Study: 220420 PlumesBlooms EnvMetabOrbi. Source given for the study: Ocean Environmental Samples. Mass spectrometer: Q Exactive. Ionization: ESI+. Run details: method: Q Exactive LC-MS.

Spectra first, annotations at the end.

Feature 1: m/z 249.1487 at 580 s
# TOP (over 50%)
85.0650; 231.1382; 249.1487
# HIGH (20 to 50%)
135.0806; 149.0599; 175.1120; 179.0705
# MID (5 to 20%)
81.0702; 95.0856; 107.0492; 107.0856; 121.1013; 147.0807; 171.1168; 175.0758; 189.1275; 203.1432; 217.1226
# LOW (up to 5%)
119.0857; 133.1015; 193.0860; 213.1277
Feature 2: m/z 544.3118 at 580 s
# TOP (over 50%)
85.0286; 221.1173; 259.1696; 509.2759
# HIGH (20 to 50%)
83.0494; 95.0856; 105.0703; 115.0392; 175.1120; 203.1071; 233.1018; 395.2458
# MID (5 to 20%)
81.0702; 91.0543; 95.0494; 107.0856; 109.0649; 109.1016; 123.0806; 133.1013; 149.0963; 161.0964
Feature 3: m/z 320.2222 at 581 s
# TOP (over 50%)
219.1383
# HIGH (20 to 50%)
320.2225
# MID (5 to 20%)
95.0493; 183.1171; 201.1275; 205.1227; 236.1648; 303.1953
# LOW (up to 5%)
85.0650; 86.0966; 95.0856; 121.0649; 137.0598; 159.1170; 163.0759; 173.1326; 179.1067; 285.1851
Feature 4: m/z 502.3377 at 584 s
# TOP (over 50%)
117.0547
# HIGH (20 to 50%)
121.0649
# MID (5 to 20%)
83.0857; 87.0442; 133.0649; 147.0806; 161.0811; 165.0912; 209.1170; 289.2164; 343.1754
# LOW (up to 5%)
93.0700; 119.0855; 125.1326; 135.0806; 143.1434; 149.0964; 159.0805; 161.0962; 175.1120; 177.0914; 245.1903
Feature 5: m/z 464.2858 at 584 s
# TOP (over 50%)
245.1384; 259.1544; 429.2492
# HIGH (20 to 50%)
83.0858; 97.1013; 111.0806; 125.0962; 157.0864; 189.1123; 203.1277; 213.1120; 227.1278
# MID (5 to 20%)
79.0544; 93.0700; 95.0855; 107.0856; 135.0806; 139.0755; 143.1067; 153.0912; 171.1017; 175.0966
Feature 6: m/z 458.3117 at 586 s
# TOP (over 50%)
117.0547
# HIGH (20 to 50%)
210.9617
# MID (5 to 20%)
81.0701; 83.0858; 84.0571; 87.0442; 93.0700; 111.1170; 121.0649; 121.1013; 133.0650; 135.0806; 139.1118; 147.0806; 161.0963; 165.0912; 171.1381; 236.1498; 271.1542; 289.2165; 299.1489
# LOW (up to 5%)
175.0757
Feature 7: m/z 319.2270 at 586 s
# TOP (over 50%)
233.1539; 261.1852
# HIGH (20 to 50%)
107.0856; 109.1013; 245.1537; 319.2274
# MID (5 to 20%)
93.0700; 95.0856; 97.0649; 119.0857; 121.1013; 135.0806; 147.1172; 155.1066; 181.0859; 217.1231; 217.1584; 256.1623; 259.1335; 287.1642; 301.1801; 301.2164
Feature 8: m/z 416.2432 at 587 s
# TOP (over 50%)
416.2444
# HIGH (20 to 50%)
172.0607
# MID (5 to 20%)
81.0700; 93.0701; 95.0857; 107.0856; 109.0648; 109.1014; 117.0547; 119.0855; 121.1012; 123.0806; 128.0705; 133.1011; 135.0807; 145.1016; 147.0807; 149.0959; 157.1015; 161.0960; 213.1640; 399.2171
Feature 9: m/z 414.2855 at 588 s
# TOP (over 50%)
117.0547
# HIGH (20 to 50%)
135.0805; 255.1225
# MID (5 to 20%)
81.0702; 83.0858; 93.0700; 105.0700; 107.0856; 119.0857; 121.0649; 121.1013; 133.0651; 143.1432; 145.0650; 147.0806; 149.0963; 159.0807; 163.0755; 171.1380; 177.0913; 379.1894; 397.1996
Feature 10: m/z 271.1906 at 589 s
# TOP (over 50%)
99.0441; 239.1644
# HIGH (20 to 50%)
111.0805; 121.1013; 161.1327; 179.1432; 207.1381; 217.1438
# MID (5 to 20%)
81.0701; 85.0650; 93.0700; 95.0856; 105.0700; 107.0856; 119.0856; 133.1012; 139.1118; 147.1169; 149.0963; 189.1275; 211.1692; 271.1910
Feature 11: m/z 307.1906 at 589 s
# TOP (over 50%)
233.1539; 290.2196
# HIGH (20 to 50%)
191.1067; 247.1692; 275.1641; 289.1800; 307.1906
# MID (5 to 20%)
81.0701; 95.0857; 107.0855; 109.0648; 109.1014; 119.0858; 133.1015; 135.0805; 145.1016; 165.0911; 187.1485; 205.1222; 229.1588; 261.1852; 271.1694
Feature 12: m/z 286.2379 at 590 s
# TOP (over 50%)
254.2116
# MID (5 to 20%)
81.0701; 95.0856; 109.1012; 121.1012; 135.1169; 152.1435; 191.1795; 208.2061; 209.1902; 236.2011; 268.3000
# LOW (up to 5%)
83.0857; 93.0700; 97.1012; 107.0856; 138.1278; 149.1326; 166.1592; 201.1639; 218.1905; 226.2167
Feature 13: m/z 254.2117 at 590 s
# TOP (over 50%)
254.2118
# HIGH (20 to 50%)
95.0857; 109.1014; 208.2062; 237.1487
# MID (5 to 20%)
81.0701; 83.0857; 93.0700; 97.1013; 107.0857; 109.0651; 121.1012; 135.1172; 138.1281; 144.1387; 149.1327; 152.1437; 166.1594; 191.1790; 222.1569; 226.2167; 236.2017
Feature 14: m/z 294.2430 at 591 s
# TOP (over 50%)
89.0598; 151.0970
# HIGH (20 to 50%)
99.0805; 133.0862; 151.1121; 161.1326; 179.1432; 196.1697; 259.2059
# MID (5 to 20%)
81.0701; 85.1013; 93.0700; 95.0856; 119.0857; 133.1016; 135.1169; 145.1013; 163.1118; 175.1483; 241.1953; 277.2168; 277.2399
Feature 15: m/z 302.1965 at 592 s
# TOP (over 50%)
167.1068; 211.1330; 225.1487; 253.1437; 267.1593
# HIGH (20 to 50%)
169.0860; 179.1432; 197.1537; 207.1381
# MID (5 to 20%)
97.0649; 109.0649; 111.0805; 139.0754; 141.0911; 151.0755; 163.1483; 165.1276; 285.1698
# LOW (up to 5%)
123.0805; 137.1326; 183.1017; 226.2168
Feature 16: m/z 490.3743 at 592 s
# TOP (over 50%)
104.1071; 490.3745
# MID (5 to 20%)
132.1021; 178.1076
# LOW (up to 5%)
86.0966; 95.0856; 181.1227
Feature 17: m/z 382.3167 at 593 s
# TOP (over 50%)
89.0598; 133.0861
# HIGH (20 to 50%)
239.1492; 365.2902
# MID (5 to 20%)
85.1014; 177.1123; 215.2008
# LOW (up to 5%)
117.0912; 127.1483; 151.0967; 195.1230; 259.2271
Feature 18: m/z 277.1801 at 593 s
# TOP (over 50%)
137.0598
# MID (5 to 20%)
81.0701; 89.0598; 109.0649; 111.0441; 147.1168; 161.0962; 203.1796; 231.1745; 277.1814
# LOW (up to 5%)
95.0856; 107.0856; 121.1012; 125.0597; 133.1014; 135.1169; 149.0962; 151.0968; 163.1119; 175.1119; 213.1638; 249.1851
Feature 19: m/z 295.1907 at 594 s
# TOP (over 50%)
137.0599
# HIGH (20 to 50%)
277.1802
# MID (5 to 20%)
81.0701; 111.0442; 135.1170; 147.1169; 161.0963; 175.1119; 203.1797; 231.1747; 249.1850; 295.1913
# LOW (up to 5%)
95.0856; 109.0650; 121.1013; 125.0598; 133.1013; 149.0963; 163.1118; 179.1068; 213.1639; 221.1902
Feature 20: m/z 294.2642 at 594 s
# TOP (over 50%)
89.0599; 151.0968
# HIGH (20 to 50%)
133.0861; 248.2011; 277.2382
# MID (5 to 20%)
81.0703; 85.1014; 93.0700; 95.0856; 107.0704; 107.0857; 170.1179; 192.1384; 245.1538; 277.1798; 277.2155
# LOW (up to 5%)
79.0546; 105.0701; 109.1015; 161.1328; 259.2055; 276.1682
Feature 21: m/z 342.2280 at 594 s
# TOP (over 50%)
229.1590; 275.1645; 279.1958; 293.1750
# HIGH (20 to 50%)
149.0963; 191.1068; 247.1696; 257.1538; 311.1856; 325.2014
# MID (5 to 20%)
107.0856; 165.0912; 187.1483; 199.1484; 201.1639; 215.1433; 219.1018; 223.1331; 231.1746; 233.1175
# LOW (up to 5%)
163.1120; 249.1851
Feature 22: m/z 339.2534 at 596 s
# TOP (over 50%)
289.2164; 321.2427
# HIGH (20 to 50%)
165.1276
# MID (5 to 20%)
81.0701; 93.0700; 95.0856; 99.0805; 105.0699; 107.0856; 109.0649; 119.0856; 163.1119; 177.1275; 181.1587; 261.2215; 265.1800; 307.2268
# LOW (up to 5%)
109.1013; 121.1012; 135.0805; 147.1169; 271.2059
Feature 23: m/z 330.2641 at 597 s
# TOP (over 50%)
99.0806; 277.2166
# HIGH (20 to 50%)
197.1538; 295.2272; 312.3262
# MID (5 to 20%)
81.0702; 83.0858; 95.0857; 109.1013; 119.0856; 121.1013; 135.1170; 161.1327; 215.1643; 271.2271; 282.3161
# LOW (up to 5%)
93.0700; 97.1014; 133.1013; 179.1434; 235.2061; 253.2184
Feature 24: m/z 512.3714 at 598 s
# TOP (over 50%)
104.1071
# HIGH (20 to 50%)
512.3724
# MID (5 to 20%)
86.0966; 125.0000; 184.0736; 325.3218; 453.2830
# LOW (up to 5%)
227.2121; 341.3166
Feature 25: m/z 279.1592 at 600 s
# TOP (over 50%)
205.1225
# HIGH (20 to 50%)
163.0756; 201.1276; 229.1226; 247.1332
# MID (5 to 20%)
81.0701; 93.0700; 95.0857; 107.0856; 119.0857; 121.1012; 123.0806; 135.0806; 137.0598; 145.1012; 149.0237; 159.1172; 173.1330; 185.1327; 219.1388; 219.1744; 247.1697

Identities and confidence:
1 (249.1487): C15H21O3+; most likely C15H20O3 as [M+H]+. No structure assigned.
2 (544.3118): Ion formula C27H46NO10+; adduct and structure open. (p = 1.00)
3 (320.2222): Ion formula C19H30NO3+; adduct and structure open. (p = 0.99)
4 (502.3377): C26H48NO8+; most likely C26H44O8 as [M+NH4]+. No structure assigned. (p = 0.99)
5 (464.2858): C22H42NO9+; most likely C22H38O9 as [M+NH4]+. No structure assigned. (p = 0.96).
Candidates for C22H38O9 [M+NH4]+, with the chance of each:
0.05 COC(=O)CCCCCCCC(=O)OCC(O)COC(=O)CCCCCCCC(=O)O (in silico)
0.04 COC(=O)CCCCCCCC(=O)OC(CO)COC(=O)CCCCCCCC(=O)O (in silico)
0.04 COC(=O)CCCCCCCC(=O)OCC(CO)OC(=O)CCCCCCCC(=O)O (in silico)
0.87 none of these
6 (458.3117): C24H44NO7+; most likely C24H40O7 as [M+NH4]+. No structure assigned. (p = 0.95)
7 (319.2270): Ion formula C20H31O3+; adduct and structure open. (p = 1.00)
8 (416.2432): Ion formula C24H34NO5+; adduct and structure open. (p = 0.96)
9 (414.2855): C22H40NO6+; most likely C22H36O6 as [M+NH4]+. No structure assigned.
10 (271.1906): C15H27O4+; most likely C15H26O4 as [M+H]+. No structure assigned.
11 (307.1906): Ion formula C18H27O4+; adduct and structure open. (p = 1.00)
12 (286.2379): Ion formula C16H32NO3+; adduct and structure open.
13 (254.2117): Ion formula C15H28NO2+; adduct and structure open.
14 (294.2430): Ion formula C18H32NO2+; adduct and structure open. (p = 0.91)
15 (302.1965): Ion formula C15H28NO5+; adduct and structure open. (p = 1.00)
16 (490.3743): Ion formula C26H52NO7+; adduct and structure open.
17 (382.3167): C19H44NO6+; most likely C19H40O6 as [M+NH4]+. No structure assigned. Likely class: Organooxygen compounds. (p = 1.00).
Candidates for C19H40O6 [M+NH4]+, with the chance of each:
0.30 3,6,9,12,15-Pentaoxatetracosan-1-ol, CCCCCCCCCOCCOCCOCCOCCOCCO
0.05 CC(C)CCCCCCOCCOCCOCCOCCOCCO
0.03 CCCCCC(C)CCOCCOCCOCCOCCOCCO
0.62 none of these
18 (277.1801): Ion formula C17H25O3+; adduct and structure open. (p = 1.00)
19 (295.1907): Ion formula C17H27O4+; adduct and structure open.
20 (294.2642): C15H36NO4+; most likely C15H32O4 as [M+NH4]+. No structure assigned. Likely class: Organooxygen compounds. (p = 0.94).
Candidates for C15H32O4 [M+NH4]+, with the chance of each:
0.45 2-[2-(2-nonoxyethoxy)ethoxy]ethanol, CCCCCCCCCOCCOCCOCCO
0.04 2-[2-[2-(7-methyloctoxy)ethoxy]ethoxy]ethanol, CC(C)CCCCCCOCCOCCOCCO
0.51 none of these
21 (342.2280): C18H32NO5+; most likely C18H28O5 as [M+NH4]+. No structure assigned.
22 (339.2534): C20H35O4+; most likely C20H34O4 as [M+H]+. No structure assigned.
23 (330.2641): C18H36NO4+; most likely C18H32O4 as [M+NH4]+. No structure assigned.
24 (512.3714): C25H55NO7P+; most likely C25H54NO7P as [M+H]+. No structure assigned. Likely class: Glycerophospholipids. (p = 0.93).
Candidates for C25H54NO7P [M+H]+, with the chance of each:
0.24 1-O-(2-methoxyhexadecyl)-glycerol-3-phosphocholine, CCCCCCCCCCCCCCC(COCC(O)COP(=O)([O-])OCC[N+](C)(C)C)OC
0.76 none of these
25 (279.1592): Ion formula C16H23O4+; adduct and structure open.
